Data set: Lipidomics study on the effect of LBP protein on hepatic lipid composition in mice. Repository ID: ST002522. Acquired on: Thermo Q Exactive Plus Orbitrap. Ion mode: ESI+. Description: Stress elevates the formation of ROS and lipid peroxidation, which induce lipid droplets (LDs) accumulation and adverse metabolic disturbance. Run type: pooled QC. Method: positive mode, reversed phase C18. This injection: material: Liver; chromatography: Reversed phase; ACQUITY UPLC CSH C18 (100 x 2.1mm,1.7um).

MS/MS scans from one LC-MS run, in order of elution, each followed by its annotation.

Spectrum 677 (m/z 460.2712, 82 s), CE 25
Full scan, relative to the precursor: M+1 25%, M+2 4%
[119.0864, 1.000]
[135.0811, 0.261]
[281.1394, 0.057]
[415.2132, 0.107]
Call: Not annotated.

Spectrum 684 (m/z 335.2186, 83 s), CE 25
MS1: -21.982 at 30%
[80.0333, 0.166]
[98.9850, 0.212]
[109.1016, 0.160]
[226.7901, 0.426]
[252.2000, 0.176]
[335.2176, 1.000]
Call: No annotation.

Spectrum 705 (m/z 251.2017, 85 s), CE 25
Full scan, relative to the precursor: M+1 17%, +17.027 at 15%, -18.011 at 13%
[81.0710, 0.283] (C6H9+)
[93.0708, 0.172] (C7H9+)
[95.0865, 0.255] (C7H11+)
[107.0865, 0.159] (C8H11+)
[109.1021, 0.162] (C8H13+)
[121.1022, 0.201] (C9H13+)
[133.1019, 0.205] (C10H13+)
[215.1808, 0.312] (C16H23+ (loss of 2 H2O))
[233.1909, 0.218]
[251.2019, 1.000] (C16H27O2+ precursor)
Call: Composition C16H27O2+; not identified further. Confidence 1.00.

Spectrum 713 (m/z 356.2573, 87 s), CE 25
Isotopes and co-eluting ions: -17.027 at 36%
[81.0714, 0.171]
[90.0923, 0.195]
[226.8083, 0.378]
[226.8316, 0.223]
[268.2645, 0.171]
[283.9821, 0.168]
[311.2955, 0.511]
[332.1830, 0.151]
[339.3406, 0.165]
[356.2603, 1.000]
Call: No confident match or formula.

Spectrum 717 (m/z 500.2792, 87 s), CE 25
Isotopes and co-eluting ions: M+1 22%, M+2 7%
[79.0550, 0.065] (C6H7+)
[81.0707, 0.066] (C6H9+)
[91.0552, 0.091] (C7H7+)
[93.0708, 0.108] (C7H9+)
[95.0864, 0.065] (C7H11+)
[107.0861, 0.072] (C8H11+)
[129.0554, 0.091] (C6H9O3+)
[131.0862, 0.087] (C10H11+)
[159.1170, 0.069]
[359.2592, 1.000]
Call: Level 3: LPE 20:5 | C25H42NO7P | [M+H]+. Double-bond position and branching are not determined.

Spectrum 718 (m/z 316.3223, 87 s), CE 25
[79.0779, 0.009]
[79.0832, 0.008]
[85.1023, 0.011] (C6H13+)
[87.0451, 0.033] (C4H7O2+)
[88.0765, 0.024] (C4H10NO+)
[106.0870, 0.083] (C4H12NO2+)
[180.0043, 0.009]
[185.9597, 0.006]
[256.2643, 0.042]
[316.3220, 1.000] (C19H42NO2+ precursor)
Call: Composition C19H42NO2+; not identified further. Confidence 0.97.
Structure candidates, most likely first: 2-[2-hydroxyethyl(pentadecyl)amino]ethanol, CCCCCCCCCCCCCCCN(CCO)CCO as [M+H]+, p=0.42; Methyl stearate, CCCCCCCCCCCCCCCCCC(=O)OC as [M+NH4]+, p=0.15; FA 19:0, CCCCCCCCCCCCCCCCCCC(=O)O as [M+NH4]+, p=0.10; none of these, p=0.33

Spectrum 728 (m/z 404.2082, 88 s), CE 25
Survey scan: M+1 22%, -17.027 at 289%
[105.0708, 1.000] (C8H9+)
[121.0655, 0.427] (C8H9O+)
[129.0555, 0.092] (C6H9O3+)
[147.0663, 0.100] (C6H11O4+)
[267.1228, 0.056]
[387.1778, 0.045]
Call: C22H30NO6+; most likely C22H26O6 as [M+NH4]+. No structure assigned. Confidence 0.96.
Structure candidates for C22H26O6 [M+NH4]+, most likely first: Cc1ccc(C2OC3COC(c4ccc(C)cc4)OC3C(C(O)CO)O2)cc1, p=0.47; Cc1ccc(C2OCC(C(O)C(O)C3COC(c4ccc(C)cc4)O3)O2)cc1, p=0.09; Cc1ccccc1C1OC2COC(c3ccccc3C)OC2C(C(O)CO)O1, p=0.04; Cc1ccc(C2OCC(C3OC(c4ccc(C)cc4)OC3C(O)CO)O2)cc1, p=0.03; none of these, p=0.37

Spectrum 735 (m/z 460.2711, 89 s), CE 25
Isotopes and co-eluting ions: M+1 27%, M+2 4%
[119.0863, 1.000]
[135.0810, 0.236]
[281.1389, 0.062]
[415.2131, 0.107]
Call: Unknown.

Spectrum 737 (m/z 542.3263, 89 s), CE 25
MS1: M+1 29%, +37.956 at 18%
[104.1078, 0.074] (C5H14NO+)
[184.0740, 1.000] (C5H15NO4P+)
[542.3259, 0.058] (C28H49NO7P+ precursor)
Call: lysophosphatidylcholine; LPC 20:5; C28H48NO7P; [M+H]+. Double-bond position and branching are not determined.

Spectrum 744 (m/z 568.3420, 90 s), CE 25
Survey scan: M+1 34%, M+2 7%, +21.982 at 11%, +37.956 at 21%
[184.0741, 1.000] (C5H15NO4P+)
Call: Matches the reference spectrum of LPC 22:6: C30H50NO7P, ion [M+H]+. Double-bond position and branching are not determined.

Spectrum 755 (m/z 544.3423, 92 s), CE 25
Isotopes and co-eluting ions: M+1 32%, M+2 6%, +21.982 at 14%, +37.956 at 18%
[184.0741, 1.000] (C5H15NO4P+)
Call: C28H51NO7P+; most likely C28H50NO7P as [M+H]+. No structure assigned. Confidence 0.97.

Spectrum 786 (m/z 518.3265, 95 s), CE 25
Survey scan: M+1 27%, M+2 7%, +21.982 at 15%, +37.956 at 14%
[104.1079, 0.266] (C5H14NO+)
[184.0742, 1.000] (C5H15NO4P+)
[500.3151, 0.057]
[518.3261, 0.188] (C26H49NO7P+ precursor)
Call: Fragments are those of a lysophosphatidylcholine. Mass fits LPC 18:3, C26H48NO7P, as [M+H]+. The chain is known only by its carbons and double bonds.

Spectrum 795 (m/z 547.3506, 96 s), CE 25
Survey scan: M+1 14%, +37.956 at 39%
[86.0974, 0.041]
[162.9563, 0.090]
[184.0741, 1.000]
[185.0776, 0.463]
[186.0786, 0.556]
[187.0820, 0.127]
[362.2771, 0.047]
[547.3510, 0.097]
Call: Not annotated.

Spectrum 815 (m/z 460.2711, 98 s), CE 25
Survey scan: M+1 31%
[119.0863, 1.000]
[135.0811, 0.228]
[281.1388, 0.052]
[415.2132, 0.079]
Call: No confident match or formula.

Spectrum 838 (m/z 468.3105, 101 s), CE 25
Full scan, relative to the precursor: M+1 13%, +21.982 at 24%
[86.0973, 0.048] (C5H12N+)
[104.1079, 0.716] (C5H14NO+)
[184.0742, 1.000] (C5H15NO4P+)
[450.2997, 0.135]
[468.3110, 0.476] (C22H47NO7P+ precursor)
Call: lysophosphatidylcholine; LPC 14:0; C22H46NO7P; [M+H]+. The spectrum gives chain length, not branching or attachment site.

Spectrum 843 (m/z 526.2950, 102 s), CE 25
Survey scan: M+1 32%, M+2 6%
[79.0552, 0.043] (C6H7+)
[81.0708, 0.045] (C6H9+)
[91.0552, 0.049] (C7H7+)
[93.0708, 0.064] (C7H9+)
[95.0865, 0.041] (C7H11+)
[385.2752, 1.000]
Call: Fragments are those of a lysophosphatidylethanolamine. Mass fits LPE 22:6, C27H44NO7P, as [M+H]+.

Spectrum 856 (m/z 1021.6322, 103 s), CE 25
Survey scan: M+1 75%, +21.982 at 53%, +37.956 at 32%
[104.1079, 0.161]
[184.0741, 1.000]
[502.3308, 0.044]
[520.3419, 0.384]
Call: Not annotated.

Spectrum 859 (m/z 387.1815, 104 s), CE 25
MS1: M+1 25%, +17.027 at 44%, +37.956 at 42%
[105.0708, 1.000] (C8H9+)
Call: Composition C22H27O6+; not identified further. Confidence 0.99.

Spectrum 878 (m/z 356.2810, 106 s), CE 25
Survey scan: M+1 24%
[89.0606, 0.143]
[121.0656, 0.232] (C8H9O+)
[133.0867, 0.128]
[139.0761, 0.043] (C8H11O2+)
[165.0918, 0.362] (C10H13O2+)
[227.1288, 1.000] (C12H19O4+)
[311.2960, 0.044]
Call: Composition C20H38NO4+; not identified further. Confidence 1.00.

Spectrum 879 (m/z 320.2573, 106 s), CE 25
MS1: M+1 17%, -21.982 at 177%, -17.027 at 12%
[80.0620, 0.012]
[274.2520, 0.006] (C17H33NNa+ (loss of CH2O2))
[320.2574, 1.000] (C18H35NNaO2+ precursor)
Call: Composition C18H35NNaO2+; not identified further. Likely class: Fatty Acyls. Another ion of the same compound would help confirm this. Confidence 0.98.

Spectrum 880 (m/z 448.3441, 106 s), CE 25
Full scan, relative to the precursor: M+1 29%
[81.0707, 0.038] (C6H9+)
[85.0294, 0.266] (C4H5O2+)
[93.0710, 0.040] (C7H9+)
[95.0866, 0.047] (C7H11+)
[109.1020, 0.025] (C8H13+)
[121.1022, 0.023] (C9H13+)
[144.1029, 0.031] (C7H14NO2+)
[157.0509, 0.028] (C7H9O4+)
[430.4052, 0.025]
[448.3441, 1.000] (C27H46NO4+ precursor)
Call: Level 3: C27H45NO4 | [M+H]+ | CAR 20:4 or isomer. Double-bond position and branching are not determined.

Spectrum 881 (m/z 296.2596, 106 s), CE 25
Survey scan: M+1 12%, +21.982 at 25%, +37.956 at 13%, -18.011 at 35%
[81.0709, 0.467] (C6H9+)
[95.0864, 0.572] (C7H11+)
[109.1021, 0.366] (C8H13+)
[121.1019, 0.295] (C9H13+)
[123.1174, 0.305] (C9H15+)
[243.2114, 0.421]
[261.2228, 0.720] (C18H29O+ (loss of H2O + NH3))
[278.2201, 0.367]
[279.2331, 1.000] (C18H31O2+ (loss of NH3))
[296.2599, 0.460] (C18H34NO2+ precursor)
Call: Composition C18H34NO2+; not identified further. Confidence 0.98.

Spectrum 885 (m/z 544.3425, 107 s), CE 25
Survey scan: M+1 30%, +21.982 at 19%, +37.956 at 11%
[104.1079, 0.116] (C5H14NO+)
[184.0741, 1.000] (C5H15NO4P+)
[544.3416, 0.073] (C28H51NO7P+ precursor)
Call: Level 3: LPC 20:4 | C28H50NO7P | [M+H]+.

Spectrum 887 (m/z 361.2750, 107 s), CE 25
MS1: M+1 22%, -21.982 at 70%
[79.0552, 0.416] (C6H7+)
[81.0708, 0.577] (C6H9+)
[91.0551, 0.609] (C7H7+)
[93.0708, 0.537] (C7H9+)
[95.0865, 0.610] (C7H11+)
[105.0707, 0.406] (C8H9+)
[119.0864, 0.684] (C9H11+)
[129.0553, 0.438] (C6H9O3+)
[203.1803, 0.415] (C15H23+)
[361.2749, 1.000] (C23H37O3+ precursor)
Call: Composition C23H37O3+; not identified further. Confidence 1.00.

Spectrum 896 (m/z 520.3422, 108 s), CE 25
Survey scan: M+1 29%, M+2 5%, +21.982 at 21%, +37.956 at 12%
[104.1079, 0.250] (C5H14NO+)
[184.0742, 1.000] (C5H15NO4P+)
[502.3319, 0.054] (C26H49NO6P+ (loss of H2O))
[520.3419, 0.175] (C26H51NO7P+ precursor)
Call: Fragments are those of a lysophosphatidylcholine. Mass fits LPC 18:2, C26H50NO7P, as [M+H]+. Double-bond position and branching are not determined.

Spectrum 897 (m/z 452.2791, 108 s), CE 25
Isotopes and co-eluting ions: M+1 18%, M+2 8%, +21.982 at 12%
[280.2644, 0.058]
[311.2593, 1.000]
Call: LPE 16:1, C21H42NO7P, [M+H]+; lysophosphatidylethanolamine by its class-specific fragments. Double-bond position and branching are not determined.

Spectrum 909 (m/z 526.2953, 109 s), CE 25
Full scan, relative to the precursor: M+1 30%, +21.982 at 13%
[79.0552, 0.047] (C6H7+)
[81.0709, 0.051] (C6H9+)
[91.0551, 0.057] (C7H7+)
[93.0708, 0.060] (C7H9+)
[119.0862, 0.045] (C9H11+)
[131.0863, 0.040] (C10H11+)
[385.2752, 1.000]
Call: Fragments are those of a lysophosphatidylethanolamine. Mass fits LPE 22:6, C27H44NO7P, as [M+H]+. The chain is known only by its carbons and double bonds.

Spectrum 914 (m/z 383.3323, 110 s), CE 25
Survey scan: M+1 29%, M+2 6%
[81.0709, 0.031] (C6H9+)
[89.0604, 0.011]
[95.0863, 0.010] (C7H11+)
[119.0867, 0.007] (C9H11+)
[121.0657, 0.013] (C8H9O+)
[165.0920, 0.010]
[247.2429, 0.010]
[271.1541, 0.017]
[365.3226, 0.010] (C27H41+ (loss of H2O))
[383.3322, 1.000] (C27H43O+ precursor)
Call: Composition C27H43O+; not identified further. Confidence 0.93.
Structure candidates, most likely first: 3,5-cholestadien-7-one, CC(C)CCCC(C)C1CCC2C3C(=O)C=C4C=CCCC4(C)C3CCC12C as [M+H]+, p=0.33; CC(C)CCCC(C)C1CCC2C3C(C=O)=C4C=CCCC4(C)C3CCC12C as [M+H]+, p=0.07; CC(C)CCCC(C)C1CCC2C3C=CC4=CC(O)C=CC4(C)C3CCC12C as [M+H]+, p=0.05; 7-Oxocholesterol, CC(C)CCCC(C)C1CCC2C3C(=O)C=C4CC(O)CCC4(C)C3CCC12C as [M+H-H2O]+, p=0.04; none of these, p=0.51

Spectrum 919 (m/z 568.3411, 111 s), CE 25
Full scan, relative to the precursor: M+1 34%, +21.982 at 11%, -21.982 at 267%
[86.0974, 0.109] (C5H12N+)
[104.1079, 0.135] (C5H14NO+)
[146.9825, 0.325] (C2H5NaO4P+)
[184.0742, 1.000]
[363.2906, 0.109] (C21H40NaO3+)
[385.2725, 0.065]
[509.2661, 0.387] (C25H43NaO7P+ (loss of C3H9N))
[568.3406, 0.239] (C28H52NNaO7P+ precursor)
Call: Composition C28H52NNaO7P+; not identified further. Likely class: Glycerophospholipids. Another ion of the same compound would help confirm this. Confidence 0.98.

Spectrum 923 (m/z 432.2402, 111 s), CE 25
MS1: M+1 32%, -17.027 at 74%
[89.0606, 0.055]
[105.0708, 1.000] (C8H9+)
[119.0862, 0.299] (C9H11+)
[121.0657, 0.278] (C8H9O+)
[135.0809, 0.130] (C9H11O+)
[147.0661, 0.076] (C6H11O4+)
[226.8123, 0.067]
[226.8380, 0.049]
[267.1234, 0.062]
[387.1805, 0.093]
Call: C24H34NO6+; most likely C24H30O6 as [M+NH4]+. No structure assigned. Confidence 0.93.
